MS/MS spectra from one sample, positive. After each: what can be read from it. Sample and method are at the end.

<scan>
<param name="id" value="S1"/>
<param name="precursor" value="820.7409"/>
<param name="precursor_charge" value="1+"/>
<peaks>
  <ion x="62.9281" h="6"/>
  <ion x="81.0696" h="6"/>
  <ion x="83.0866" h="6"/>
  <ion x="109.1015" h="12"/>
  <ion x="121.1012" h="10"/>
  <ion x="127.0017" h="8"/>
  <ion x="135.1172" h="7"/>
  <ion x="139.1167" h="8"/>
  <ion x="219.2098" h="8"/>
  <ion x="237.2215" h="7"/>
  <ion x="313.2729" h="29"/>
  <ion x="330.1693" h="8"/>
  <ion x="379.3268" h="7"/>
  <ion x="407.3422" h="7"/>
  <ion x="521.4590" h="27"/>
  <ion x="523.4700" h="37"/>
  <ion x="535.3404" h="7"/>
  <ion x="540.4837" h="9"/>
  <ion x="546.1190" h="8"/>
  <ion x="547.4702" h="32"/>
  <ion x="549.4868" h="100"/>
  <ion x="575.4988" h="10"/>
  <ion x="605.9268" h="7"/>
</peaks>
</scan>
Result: Lipid: TG 48:2 (C51H94O6, [M+NH4]+).
Annotated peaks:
m/z 549.4868 C35H65O4+
m/z 521.4590 C33H61O4+
m/z 313.2729 C19H37O3+
m/z 237.2215 C16H29O+
m/z 135.1172 C10H15+
m/z 121.1012 C9H13+
m/z 109.1015 C8H13+
m/z 83.0866 C6H11+
m/z 81.0696 C6H9+

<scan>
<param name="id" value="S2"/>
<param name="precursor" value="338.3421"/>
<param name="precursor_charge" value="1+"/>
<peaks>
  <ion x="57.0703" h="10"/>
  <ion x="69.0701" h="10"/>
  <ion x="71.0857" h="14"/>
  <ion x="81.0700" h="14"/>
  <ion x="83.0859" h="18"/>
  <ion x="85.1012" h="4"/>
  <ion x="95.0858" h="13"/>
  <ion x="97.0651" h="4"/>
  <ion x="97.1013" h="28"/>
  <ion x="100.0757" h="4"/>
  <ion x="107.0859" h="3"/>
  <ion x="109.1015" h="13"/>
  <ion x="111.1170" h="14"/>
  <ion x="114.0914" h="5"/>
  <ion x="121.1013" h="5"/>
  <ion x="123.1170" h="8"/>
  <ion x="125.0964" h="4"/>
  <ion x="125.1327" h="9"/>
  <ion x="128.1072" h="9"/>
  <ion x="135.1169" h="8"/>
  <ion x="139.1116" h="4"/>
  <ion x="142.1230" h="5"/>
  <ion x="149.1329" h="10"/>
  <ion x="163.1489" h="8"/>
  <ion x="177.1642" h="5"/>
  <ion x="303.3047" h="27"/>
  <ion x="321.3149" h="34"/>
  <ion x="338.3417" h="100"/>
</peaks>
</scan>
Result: [M+H]+ of FA 22:1 amide, C22H43NO; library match, given at the level the spectrum supports.
Annotated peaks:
m/z 338.3417 C22H44NO+ precursor
m/z 321.3149 C22H41O+
m/z 303.3047 C22H39+
m/z 177.1642 C13H21+
m/z 163.1489 C12H19+
m/z 149.1329 C11H17+
m/z 142.1230 C8H16NO+
m/z 139.1116 C9H15O+
m/z 135.1169 C10H15+
m/z 128.1072 C7H14NO+
m/z 125.1327 C9H17+
m/z 125.0964 C8H13O+
m/z 123.1170 C9H15+
m/z 121.1013 C9H13+
m/z 114.0914 C6H12NO+
m/z 111.1170 C8H15+
m/z 109.1015 C8H13+
m/z 107.0859 C8H11+
m/z 100.0757 C5H10NO+
m/z 97.1013 C7H13+
m/z 97.0651 C6H9O+
m/z 95.0858 C7H11+
m/z 85.1012 C6H13+
m/z 83.0859 C6H11+
m/z 81.0700 C6H9+
m/z 71.0857 C5H11+
m/z 69.0701 C5H9+
m/z 57.0703 C4H9+

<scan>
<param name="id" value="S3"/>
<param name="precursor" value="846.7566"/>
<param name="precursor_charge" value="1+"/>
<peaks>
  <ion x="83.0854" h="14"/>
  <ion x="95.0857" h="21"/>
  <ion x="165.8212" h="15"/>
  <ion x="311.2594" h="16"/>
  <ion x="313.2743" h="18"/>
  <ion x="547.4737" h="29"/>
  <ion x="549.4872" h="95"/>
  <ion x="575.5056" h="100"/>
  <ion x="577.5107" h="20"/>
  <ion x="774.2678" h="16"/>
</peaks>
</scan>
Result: Lipid: TG 50:3 (C53H96O6, [M+NH4]+).
Annotated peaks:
m/z 575.5056 C37H67O4+
m/z 549.4872 C35H65O4+
m/z 547.4737 C35H63O4+
m/z 313.2743 C19H37O3+
m/z 311.2594 C19H35O3+
m/z 95.0857 C7H11+
m/z 83.0854 C6H11+

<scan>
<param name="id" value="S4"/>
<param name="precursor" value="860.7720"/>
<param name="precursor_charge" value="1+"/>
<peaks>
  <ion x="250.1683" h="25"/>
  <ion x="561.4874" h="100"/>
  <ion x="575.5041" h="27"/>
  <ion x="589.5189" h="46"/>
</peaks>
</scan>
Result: Ion C54H102NO6+, likely [M+NH4]+ of C54H98O6; structure open. Likely class: Glycerolipids.
Annotated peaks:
m/z 589.5189 C38H69O4+
m/z 575.5041 C37H67O4+
m/z 561.4874 C36H65O4+

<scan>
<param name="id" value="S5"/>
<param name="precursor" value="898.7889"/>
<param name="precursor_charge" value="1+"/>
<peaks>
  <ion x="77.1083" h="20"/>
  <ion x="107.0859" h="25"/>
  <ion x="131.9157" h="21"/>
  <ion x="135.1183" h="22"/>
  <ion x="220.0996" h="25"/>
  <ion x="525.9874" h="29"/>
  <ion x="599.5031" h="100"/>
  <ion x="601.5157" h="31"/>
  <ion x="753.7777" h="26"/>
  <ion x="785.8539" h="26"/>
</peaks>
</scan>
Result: [M+NH4]+ of TG 54:5, C57H100O6 (rule-based lipid annotation).
Annotated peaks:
m/z 599.5031 C39H67O4+
m/z 107.0859 C8H11+

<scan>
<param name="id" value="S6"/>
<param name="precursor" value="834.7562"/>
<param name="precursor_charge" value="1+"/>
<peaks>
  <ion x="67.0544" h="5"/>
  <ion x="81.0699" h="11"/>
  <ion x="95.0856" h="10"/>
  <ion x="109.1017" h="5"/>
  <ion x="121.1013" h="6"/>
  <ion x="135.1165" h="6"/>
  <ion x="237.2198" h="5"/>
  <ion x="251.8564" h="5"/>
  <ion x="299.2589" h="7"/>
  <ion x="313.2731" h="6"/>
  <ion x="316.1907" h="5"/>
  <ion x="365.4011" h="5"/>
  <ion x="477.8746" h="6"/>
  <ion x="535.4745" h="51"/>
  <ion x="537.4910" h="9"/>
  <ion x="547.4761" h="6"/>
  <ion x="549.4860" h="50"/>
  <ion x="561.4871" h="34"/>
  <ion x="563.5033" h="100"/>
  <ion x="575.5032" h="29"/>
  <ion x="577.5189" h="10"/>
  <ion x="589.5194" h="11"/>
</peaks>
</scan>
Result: triacylglycerol; TG 49:2; C52H96O6; [M+NH4]+.
Annotated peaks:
m/z 589.5194 C38H69O4+
m/z 577.5189 C37H69O4+
m/z 575.5032 C37H67O4+
m/z 563.5033 C36H67O4+
m/z 561.4871 C36H65O4+
m/z 535.4745 C34H63O4+
m/z 316.1907 C19H26NO3+
m/z 313.2731 C19H37O3+
m/z 299.2589 C18H35O3+
m/z 135.1165 C10H15+
m/z 121.1013 C9H13+
m/z 109.1017 C8H13+
m/z 95.0856 C7H11+
m/z 81.0699 C6H9+
m/z 67.0544 C5H7+

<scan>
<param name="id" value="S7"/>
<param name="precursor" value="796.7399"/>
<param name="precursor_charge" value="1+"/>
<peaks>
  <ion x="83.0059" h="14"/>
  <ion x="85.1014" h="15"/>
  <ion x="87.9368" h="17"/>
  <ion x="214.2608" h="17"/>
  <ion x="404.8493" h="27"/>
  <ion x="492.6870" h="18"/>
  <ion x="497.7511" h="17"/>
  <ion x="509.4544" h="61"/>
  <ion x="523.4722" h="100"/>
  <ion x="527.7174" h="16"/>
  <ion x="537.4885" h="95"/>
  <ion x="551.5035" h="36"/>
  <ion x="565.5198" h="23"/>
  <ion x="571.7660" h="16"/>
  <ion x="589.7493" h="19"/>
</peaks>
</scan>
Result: triacylglycerol; TG 46:0; C49H94O6; [M+NH4]+.
Annotated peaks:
m/z 565.5198 C36H69O4+
m/z 551.5035 C35H67O4+
m/z 537.4885 C34H65O4+
m/z 523.4722 C33H63O4+
m/z 85.1014 C6H13+

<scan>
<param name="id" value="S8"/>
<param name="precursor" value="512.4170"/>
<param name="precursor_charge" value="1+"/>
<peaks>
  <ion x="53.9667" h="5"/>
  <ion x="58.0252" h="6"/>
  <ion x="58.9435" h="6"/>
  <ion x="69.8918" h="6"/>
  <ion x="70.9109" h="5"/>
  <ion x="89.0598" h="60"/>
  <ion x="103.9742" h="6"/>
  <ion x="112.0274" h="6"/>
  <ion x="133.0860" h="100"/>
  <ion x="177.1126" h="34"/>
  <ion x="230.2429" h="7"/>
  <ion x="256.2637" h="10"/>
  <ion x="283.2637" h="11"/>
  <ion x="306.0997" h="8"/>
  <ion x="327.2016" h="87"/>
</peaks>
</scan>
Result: Ion C26H58NO8+, likely [M+NH4]+ of C26H54O8; structure open. Likely class: Organooxygen compounds.
Annotated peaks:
m/z 327.2016 C14H31O8+
m/z 256.2637 C16H34NO+
m/z 177.1126 C8H17O4+
m/z 133.0860 C6H13O3+
m/z 89.0598 C4H9O2+
Ranked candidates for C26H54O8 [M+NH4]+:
Dodecylheptaglycol, CCCCCCCCCCCCOCCOCCOCCOCCOCCOCCOCCO (30%)
CCCCCCCCCCC(C)OCCOCCOCCOCCOCCOCCOCCO (in silico) (5%)
not listed (65%)

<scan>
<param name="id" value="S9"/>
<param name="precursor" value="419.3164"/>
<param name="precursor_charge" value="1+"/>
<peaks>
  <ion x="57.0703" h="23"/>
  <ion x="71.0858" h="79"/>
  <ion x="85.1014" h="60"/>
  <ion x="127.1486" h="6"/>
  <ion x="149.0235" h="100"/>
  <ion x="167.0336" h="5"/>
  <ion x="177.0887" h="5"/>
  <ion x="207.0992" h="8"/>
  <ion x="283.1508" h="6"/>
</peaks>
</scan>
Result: Formula C26H42O4 ([M+H]+), rings plus double bonds: 6. No structure assigned.
Annotated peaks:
m/z 167.0336 C8H7O4+
m/z 149.0235 C8H5O3+
m/z 127.1486 C9H19+
m/z 85.1014 C6H13+
m/z 71.0858 C5H11+
m/z 57.0703 C4H9+

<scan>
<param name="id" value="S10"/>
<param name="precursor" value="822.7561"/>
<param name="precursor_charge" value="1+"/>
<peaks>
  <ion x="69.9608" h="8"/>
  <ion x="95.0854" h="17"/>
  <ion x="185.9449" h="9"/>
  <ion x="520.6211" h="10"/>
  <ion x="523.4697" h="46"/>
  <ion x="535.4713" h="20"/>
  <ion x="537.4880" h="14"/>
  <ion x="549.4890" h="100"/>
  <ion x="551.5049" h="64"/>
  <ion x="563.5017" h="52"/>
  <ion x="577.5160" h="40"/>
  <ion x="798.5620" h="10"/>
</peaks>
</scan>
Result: [M+NH4]+ of TG 48:1, C51H96O6 (rule-based lipid annotation). Sum composition; the individual chains are not resolved.
Annotated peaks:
m/z 551.5049 C35H67O4+
m/z 549.4890 C35H65O4+
m/z 537.4880 C34H65O4+
m/z 535.4713 C34H63O4+
m/z 95.0854 C7H11+

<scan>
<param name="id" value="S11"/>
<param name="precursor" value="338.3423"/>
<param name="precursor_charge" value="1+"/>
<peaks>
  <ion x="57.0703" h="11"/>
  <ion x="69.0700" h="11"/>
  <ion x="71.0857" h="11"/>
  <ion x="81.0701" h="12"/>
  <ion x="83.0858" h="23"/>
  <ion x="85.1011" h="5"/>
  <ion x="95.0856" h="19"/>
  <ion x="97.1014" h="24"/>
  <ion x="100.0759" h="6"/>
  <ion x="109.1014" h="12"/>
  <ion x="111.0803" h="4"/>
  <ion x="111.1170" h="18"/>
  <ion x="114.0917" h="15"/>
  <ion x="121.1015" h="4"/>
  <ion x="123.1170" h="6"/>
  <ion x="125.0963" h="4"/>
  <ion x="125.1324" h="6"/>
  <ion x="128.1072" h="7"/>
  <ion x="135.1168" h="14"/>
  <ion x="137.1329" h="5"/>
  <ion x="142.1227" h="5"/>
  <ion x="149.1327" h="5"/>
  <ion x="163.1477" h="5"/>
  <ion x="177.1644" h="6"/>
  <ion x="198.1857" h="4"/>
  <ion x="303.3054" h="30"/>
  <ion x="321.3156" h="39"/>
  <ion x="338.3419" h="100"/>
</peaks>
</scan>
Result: [M+H]+ of FA 22:1 amide, C22H43NO; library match, given at the level the spectrum supports.
Annotated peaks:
m/z 338.3419 C22H44NO+ precursor
m/z 321.3156 C22H41O+
m/z 303.3054 C22H39+
m/z 198.1857 C12H24NO+
m/z 177.1644 C13H21+
m/z 163.1477 C12H19+
m/z 149.1327 C11H17+
m/z 142.1227 C8H16NO+
m/z 137.1329 C10H17+
m/z 135.1168 C10H15+
m/z 128.1072 C7H14NO+
m/z 125.1324 C9H17+
m/z 125.0963 C8H13O+
m/z 123.1170 C9H15+
m/z 121.1015 C9H13+
m/z 114.0917 C6H12NO+
m/z 111.1170 C8H15+
m/z 111.0803 C7H11O+
m/z 109.1014 C8H13+
m/z 100.0759 C5H10NO+
m/z 97.1014 C7H13+
m/z 95.0856 C7H11+
m/z 85.1011 C6H13+
m/z 83.0858 C6H11+
m/z 81.0701 C6H9+
m/z 71.0857 C5H11+
m/z 69.0700 C5H9+
m/z 57.0703 C4H9+

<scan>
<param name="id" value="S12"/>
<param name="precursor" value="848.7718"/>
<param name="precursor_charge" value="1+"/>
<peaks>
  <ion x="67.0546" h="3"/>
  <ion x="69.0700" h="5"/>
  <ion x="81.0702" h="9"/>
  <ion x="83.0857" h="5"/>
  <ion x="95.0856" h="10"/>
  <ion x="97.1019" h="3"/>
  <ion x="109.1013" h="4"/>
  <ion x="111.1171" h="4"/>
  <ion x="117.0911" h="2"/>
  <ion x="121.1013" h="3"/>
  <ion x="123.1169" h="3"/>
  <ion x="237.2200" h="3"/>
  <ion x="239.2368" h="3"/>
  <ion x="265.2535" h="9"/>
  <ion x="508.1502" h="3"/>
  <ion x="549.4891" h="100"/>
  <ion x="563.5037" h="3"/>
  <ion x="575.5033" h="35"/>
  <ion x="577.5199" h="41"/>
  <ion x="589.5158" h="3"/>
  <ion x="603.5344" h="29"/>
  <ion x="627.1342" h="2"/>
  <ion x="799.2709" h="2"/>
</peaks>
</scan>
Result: Lipid: TG 50:2 (C53H98O6, [M+NH4]+). Only the total of carbons and double bonds is known.
Annotated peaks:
m/z 603.5344 C39H71O4+
m/z 577.5199 C37H69O4+
m/z 575.5033 C37H67O4+
m/z 549.4891 C35H65O4+
m/z 265.2535 C18H33O+
m/z 111.1171 C8H15+
m/z 109.1013 C8H13+
m/z 95.0856 C7H11+
m/z 83.0857 C6H11+
m/z 81.0702 C6H9+
m/z 69.0700 C5H9+

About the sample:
Organism or sample type: Homo sapiens
MS platform: Thermo Q Exactive Orbitrap
Strain: 22Rv1
Genotype: THEM6 knockout 1 (CRISPR)
Material: prostate cancer cells
Extract: butanol-methanol 1:1
Run details: chromatography: Reversed phase; Acquity CSH C18 (100 x 2.1mm, 1.7um); condition: 22rv1_T6_KO1
Title: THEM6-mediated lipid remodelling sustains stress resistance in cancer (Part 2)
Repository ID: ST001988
